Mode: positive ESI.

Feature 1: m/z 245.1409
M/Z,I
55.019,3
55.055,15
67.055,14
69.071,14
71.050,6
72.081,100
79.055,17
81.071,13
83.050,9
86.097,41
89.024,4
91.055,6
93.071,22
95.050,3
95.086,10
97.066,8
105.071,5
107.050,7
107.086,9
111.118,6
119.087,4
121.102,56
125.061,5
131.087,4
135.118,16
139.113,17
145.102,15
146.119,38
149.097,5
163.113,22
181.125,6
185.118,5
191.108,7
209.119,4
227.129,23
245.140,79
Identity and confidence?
Level 4: C13H17N4O+. Eluted at 255 s.

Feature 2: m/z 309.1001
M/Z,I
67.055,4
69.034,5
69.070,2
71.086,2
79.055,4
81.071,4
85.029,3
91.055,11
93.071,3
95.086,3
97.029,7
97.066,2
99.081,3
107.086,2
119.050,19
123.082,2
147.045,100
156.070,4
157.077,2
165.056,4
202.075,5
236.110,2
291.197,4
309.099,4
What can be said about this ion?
Ion formula C15H17O7+; adduct and structure open. Eluted at 275 s.

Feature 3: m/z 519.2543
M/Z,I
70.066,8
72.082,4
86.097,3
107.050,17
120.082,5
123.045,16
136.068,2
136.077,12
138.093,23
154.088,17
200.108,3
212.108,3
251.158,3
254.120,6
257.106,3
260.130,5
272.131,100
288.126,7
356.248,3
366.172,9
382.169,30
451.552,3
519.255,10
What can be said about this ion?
No confident match or formula. Eluted at 264 s.

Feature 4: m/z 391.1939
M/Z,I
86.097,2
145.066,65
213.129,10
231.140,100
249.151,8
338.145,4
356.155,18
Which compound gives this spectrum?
No annotation. Eluted at 258 s.

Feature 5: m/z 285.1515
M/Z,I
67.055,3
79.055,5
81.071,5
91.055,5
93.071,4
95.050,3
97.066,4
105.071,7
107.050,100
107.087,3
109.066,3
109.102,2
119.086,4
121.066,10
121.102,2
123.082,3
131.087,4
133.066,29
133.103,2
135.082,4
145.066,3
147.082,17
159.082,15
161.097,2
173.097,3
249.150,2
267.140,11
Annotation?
Ion formula C18H21O3+; adduct and structure open. Eluted at 298 s.
Chance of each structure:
- 0.30 Enterodiol, OCC(Cc1cccc(O)c1)C(CO)Cc1cccc(O)c1 as [M+H-H2O]+
- 0.06 Oc1cccc(CC2COCC2Cc2cccc(O)c2)c1 as [M+H]+
- 0.64 none of these

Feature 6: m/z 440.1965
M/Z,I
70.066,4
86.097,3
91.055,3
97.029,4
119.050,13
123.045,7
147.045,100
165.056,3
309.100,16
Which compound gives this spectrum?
Unassigned. Eluted at 267 s.

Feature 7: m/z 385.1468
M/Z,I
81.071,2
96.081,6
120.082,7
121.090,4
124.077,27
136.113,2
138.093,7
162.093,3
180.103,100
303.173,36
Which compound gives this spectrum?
No confident match or formula. Eluted at 272 s.

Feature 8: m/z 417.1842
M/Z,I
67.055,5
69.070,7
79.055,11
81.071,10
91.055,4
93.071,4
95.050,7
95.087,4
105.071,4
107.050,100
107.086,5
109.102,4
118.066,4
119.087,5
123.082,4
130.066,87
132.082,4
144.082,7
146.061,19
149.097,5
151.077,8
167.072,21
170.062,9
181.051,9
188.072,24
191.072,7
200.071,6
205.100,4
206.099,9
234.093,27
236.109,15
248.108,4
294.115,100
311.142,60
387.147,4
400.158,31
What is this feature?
Likely formula C25H24N2O4 ([M+H]+, ion C25H25N2O4+). Eluted at 322 s.

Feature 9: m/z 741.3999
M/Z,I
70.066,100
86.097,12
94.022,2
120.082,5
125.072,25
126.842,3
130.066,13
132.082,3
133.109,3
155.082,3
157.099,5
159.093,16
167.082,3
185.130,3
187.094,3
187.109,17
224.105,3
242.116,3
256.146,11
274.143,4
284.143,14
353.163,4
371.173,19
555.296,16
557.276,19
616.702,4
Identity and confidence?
Likely formula C36H52N8O9 ([M+H]+, ion C36H53N8O9+). Likely class: Polypeptides. Eluted at 268 s.

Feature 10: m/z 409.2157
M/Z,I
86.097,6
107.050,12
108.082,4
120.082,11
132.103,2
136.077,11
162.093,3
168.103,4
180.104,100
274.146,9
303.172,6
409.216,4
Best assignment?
Likely formula C24H28N2O4 ([M+H]+, ion C24H29N2O4+). Eluted at 256 s.

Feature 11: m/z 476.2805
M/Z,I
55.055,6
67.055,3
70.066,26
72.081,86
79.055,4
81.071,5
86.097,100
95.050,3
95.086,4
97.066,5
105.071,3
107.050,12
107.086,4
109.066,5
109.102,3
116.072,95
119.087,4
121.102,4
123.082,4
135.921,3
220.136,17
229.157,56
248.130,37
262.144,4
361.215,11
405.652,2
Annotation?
Likely formula C25H37N3O6 ([M+H]+, ion C25H38N3O6+). Likely class: Carboxylic acids and derivatives. Eluted at 313 s.

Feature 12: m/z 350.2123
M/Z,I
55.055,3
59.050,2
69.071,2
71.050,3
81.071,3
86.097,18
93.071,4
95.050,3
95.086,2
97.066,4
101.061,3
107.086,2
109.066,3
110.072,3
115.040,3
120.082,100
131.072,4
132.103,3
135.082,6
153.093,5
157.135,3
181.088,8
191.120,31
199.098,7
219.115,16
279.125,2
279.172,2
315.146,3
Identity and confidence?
Likely formula C18H27N3O4 ([M+H]+, ion C18H28N3O4+). Eluted at 259 s.
Chance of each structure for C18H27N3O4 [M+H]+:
- 0.08 Ala-Phe-Leu, CC(C)CC(NC(=O)C(Cc1ccccc1)NC(=O)C(C)N)C(=O)O
- 0.04 Ala-Phe-Ile, CCC(C)C(NC(=O)C(Cc1ccccc1)NC(=O)C(C)N)C(=O)O
- 0.88 none of these

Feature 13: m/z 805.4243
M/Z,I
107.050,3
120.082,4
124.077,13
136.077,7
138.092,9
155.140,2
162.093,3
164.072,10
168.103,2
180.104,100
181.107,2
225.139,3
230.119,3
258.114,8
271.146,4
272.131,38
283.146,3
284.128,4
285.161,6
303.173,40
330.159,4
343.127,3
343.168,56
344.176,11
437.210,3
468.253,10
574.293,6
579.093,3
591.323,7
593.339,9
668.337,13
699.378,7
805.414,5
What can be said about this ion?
Not annotated. Eluted at 321 s.

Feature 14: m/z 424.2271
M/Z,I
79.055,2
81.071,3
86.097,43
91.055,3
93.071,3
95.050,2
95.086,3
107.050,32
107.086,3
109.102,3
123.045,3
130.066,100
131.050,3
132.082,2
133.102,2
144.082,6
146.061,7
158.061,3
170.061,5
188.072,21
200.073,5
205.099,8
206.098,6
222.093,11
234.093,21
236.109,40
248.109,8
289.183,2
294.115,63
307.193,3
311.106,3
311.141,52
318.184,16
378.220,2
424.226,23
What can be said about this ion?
Likely formula C24H29N3O4 ([M+H]+, ion C24H30N3O4+). Likely class: Carboxylic acids and derivatives. Eluted at 295 s.

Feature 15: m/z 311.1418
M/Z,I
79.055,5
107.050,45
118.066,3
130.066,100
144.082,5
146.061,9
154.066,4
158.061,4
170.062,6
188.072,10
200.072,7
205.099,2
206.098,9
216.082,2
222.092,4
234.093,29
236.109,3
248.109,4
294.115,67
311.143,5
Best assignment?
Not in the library, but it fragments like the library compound (O=C(O)C(Cc1c[nH]c2ccccc12)NCc1ccco1) offset by +26.0157 = +C2H2. 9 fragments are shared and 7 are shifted. Likely C18H18N2O3, observed as [M+H]+. Most simply C2H2 more (two carbons and a double bond), position undetermined. The formula is firmer than the structure. Eluted at 271 s.

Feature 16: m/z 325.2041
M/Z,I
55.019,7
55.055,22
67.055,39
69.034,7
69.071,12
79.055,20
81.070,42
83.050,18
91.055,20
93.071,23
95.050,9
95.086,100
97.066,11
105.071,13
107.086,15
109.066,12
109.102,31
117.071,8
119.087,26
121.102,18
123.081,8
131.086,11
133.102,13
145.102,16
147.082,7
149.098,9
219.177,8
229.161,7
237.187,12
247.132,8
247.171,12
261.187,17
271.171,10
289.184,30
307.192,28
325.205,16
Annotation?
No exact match. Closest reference: FA 18:2;O3 ([M+H-H2O]+ 311.2217), shifted by +13.9793 (+O -H2). (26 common, 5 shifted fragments) Ion formula C18H29O5+. Treat the relationship as a lead only. Eluted at 320 s.

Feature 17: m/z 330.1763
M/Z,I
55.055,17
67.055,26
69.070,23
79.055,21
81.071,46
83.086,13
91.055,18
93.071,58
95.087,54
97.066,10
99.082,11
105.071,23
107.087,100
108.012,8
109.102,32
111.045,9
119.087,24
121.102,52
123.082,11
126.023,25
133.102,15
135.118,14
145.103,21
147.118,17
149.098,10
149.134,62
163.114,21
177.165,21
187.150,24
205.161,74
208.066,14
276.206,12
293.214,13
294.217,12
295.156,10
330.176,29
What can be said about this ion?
Formula C16H27NO4S ([M+H]+), rings plus double bonds: 4. No structure assigned. Eluted at 308 s.

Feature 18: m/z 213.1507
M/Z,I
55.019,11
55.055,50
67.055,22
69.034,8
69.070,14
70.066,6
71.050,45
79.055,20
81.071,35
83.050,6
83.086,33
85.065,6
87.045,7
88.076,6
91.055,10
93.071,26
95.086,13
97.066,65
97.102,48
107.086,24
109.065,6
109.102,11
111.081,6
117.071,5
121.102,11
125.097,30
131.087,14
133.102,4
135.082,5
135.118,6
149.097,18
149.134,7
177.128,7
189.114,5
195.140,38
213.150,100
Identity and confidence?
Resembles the [M+H-H2O]+ spectrum of FA 18:1;O2 (m/z 297.2424); the precursor differs by -C6H12. 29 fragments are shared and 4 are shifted. Ion formula C12H21O3+. The scaffold is a hypothesis. Eluted at 286 s.

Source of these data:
Organism or sample type: Mus musculus
MS platform: Q Exactive
Project: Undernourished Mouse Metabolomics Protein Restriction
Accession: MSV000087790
